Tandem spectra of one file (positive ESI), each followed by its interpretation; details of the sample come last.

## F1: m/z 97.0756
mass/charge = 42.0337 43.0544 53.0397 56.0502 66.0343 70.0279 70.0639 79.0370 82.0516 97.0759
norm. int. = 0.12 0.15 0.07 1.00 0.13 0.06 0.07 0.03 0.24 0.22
Composition C5H9N2+; not identified further. Class: Azoles. Confidence 1.00. tR 36.4 min.
Peaks:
m/z 97.0759 C5H9N2+ (precursor)
m/z 70.0639 C4H8N+ (loss of HCN)
m/z 66.0343 C4H4N+ (loss of CH5N)
m/z 56.0502 C3H6N+ (loss of C2H3N)
m/z 53.0397 C4H5+ (loss of CH4N2)
m/z 43.0544 C3H7+ (loss of C2H2N2)
m/z 42.0337 C2H4N+ (loss of C3H5N)

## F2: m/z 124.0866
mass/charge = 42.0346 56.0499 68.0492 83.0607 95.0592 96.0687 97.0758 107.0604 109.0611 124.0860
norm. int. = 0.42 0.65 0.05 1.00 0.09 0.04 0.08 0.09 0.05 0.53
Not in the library, but it fragments like 2,3,5-Trimethylpyrazine (Cc1cnc(C)c(C)n1) offset by +0.9952 = +N -CH. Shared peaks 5, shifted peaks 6. Likely C6H9N3, observed as [M+H]+. The formula is firmer than the structure. tR 37.4 min.
Peaks:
m/z 124.0860 C6H10N3+ (precursor)
m/z 107.0604 C6H7N2+ (loss of NH3)
m/z 97.0758 C5H9N2+ (loss of HCN)
m/z 95.0592 C5H7N2+ (loss of CH3N)
m/z 83.0607 C4H7N2+ (loss of C2H3N)
m/z 56.0499 C3H6N+ (loss of C3H4N2)
m/z 42.0346 C2H4N+ (loss of C4H6N2)

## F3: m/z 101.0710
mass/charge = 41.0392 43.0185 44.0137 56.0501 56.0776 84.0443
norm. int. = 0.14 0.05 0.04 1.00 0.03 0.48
Composition C4H9N2O+; not identified further. Confidence 1.00. tR 38.0 min.
Peaks:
m/z 84.0443 C4H6NO+ (loss of NH3)
m/z 56.0501 C3H6N+ (loss of CH3NO)
m/z 43.0185 C2H3O+ (loss of C2H6N2)
m/z 41.0392 C3H5+ (loss of CH4N2O)

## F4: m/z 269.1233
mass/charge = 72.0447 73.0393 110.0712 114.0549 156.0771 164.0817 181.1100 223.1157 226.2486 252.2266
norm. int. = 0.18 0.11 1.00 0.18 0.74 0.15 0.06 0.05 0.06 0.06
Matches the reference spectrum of N-Acetyl-L-carnosine. Formula C11H16N4O4, ion [M+H]+, structure CC(=O)NCCC(=O)NC(Cc1cnc[nH]1)C(=O)O. Belongs to Organic acids and derivatives / Peptidomimetics. tR 38.1 min.
Peaks:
m/z 164.0817 C8H10N3O+
m/z 156.0771 C6H10N3O2+ (piece *NC(Cc1cnc[nH]1)C(=O)O)
m/z 114.0549 C5H8NO2+ (piece *C(=O)CCNC(C)=O)
m/z 110.0712 C5H8N3+ histidine immonium
m/z 72.0447 C3H6NO+

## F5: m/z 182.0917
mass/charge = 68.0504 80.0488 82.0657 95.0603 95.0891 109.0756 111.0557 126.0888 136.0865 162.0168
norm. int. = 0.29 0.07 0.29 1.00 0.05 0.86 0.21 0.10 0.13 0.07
C8H12N3O2+; most likely C8H11N3O2 as [M+H]+. No structure assigned. Confidence 0.94. tR 38.5 min.
Possible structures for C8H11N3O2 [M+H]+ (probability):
CC1NC(C(=O)O)Cc2[nH]cnc21 0.19
CC1(C(=O)O)Cc2nc[nH]c2CN1 0.10
CC1(C(=O)O)NCCc2[nH]cnc21 0.04
Cn1cnc2c1CC(C(=O)O)NC2 0.03
none of these 0.64
Peaks:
m/z 136.0865 C7H10N3+ (loss of CH2O2)
m/z 111.0557 C5H7N2O+ (loss of C3H5NO)
m/z 109.0756 C6H9N2+ (loss of C2H3NO2)
m/z 95.0603 C5H7N2+ (loss of C3H5NO2)
m/z 82.0657 C5H8N+
m/z 80.0488 C5H6N+
m/z 68.0504 C4H6N+

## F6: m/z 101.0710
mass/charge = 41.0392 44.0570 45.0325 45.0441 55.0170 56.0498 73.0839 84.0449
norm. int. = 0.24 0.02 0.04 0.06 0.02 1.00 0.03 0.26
Composition C4H9N2O+; not identified further. Confidence 1.00. tR 38.6 min.
Peaks:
m/z 84.0449 C4H6NO+ (loss of NH3)
m/z 56.0498 C3H6N+ (loss of CH3NO)
m/z 41.0392 C3H5+ (loss of CH4N2O)

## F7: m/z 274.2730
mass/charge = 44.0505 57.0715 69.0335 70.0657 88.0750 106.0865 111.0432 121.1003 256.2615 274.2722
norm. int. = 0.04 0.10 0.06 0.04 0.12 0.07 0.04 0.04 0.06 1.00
C16H36NO2+; most likely C16H35NO2 as [M+H]+. No structure assigned. Confidence 0.93. tR 38.7 min.
Possible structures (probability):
Lauryldiethanolamine, CCCCCCCCCCCCN(CCO)CCO as [M+H]+ 0.39
Palmitic acid, CCCCCCCCCCCCCCCC(=O)O as [M+NH4]+ 0.06
none of these 0.55
Peaks:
m/z 274.2722 C16H36NO2+ (precursor)
m/z 256.2615 C16H34NO+ (loss of H2O)
m/z 121.1003 C9H13+
m/z 106.0865 C4H12NO2+
m/z 88.0750 C4H10NO+
m/z 70.0657 C4H8N+
m/z 69.0335 C4H5O+
m/z 44.0505 C2H6N+

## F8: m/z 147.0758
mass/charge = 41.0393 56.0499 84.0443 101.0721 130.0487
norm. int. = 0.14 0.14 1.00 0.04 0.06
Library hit: Glutamine; C5H10N2O3; [M+H]+; NC(CCC(=N)O)C(=O)O. tR 39.0 min.
Peaks:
m/z 130.0487 C5H8NO3+ (loss of NH3)
m/z 84.0443 C4H6NO+ (loss of CH5NO2)
m/z 56.0499 C3H6N+ (loss of C2H5NO3)
m/z 41.0393 C3H5+

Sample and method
Source: Homo sapiens
Instrument: 6545 Q-TOF LC/MS
Study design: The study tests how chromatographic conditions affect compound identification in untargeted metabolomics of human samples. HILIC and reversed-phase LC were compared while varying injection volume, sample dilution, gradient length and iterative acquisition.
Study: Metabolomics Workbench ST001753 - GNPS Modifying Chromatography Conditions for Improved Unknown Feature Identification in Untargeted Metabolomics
